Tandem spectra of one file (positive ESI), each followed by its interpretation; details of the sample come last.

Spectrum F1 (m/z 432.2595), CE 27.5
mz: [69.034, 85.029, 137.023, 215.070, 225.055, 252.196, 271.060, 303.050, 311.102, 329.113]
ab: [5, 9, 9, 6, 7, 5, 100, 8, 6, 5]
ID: Not annotated.

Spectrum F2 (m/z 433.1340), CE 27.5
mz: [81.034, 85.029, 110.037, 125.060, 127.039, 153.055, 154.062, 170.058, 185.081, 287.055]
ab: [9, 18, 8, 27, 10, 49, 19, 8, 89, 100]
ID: Ion C18H25O12+, likely [M+H]+ of C18H24O12; structure open. (p = 0.94).
Peak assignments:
287.055: C15H11O6+ (C3H14O6 lost)
185.081: C9H13O4+
154.062: C8H10O3+•
153.055: C8H9O3+
127.039: C6H7O3+
125.060: C7H9O2+
85.029: C4H5O2+
81.034: C5H5O+

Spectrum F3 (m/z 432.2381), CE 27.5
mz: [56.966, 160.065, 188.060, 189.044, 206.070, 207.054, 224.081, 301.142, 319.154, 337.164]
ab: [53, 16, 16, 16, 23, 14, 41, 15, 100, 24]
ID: Unknown.

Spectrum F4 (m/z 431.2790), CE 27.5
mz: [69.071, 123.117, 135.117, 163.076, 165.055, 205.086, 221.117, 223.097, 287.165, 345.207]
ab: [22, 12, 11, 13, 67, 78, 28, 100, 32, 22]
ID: Ion C26H39O5+, likely [M+H]+ of C26H38O5; structure open. (p = 0.91).
Chance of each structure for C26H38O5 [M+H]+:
CC(C)=CCC1(C)C(=O)C(C(=O)C(C)C)=C(O)C2=C1OC(C)(C)C1CCC(C)(O)C1C2 (0.20)
C=C(C)C1CCC(C)(O)C1CC1=C(O)C(C)(CC=C(C)C)C(=O)C(C(=O)C(C)C)=C1O (0.13)
C=C(C)C1CC(CC2=C(O)C(C)(CC=C(C)C)C(=O)C(C(=O)C(C)C)=C2O)C(C)(O)C1 (0.04)
CCC(C)C(=O)C1C(=O)C2(CC=C(C)C)CC3C(CC(C(C)(C)O)C3(C)C)(C1=O)C2=O (0.03)
none of these (0.60)
Peak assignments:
345.207: C21H29O4+ (C5H10O lost)
287.165: C18H23O3+ (C8H16O2 lost)
223.097: C12H15O4+
221.117: C13H17O3+
205.086: C12H13O3+
165.055: C9H9O3+
163.076: C10H11O2+
135.117: C10H15+
123.117: C9H15+
69.071: C5H9+

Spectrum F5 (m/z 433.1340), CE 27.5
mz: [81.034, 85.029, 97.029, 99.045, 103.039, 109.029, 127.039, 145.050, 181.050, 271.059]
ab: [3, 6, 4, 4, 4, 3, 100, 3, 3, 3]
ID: Ion C18H25O12+, likely [M+H]+ of C18H24O12; structure open. Likely class: Saccharolipids. (p = 0.97).
Chance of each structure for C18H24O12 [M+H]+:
Licoagroside B, Cc1occc(=O)c1OC1OC(COC(=O)CC(C)(O)CC(=O)O)C(O)C(O)C1O (0.30)
none of these (0.70)
Peak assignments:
127.039: C6H7O3+
103.039: C4H7O3+
97.029: C5H5O2+
85.029: C4H5O2+

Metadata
Source given for the study: Indigofera bungeana
Instrument: Q Exactive
Title: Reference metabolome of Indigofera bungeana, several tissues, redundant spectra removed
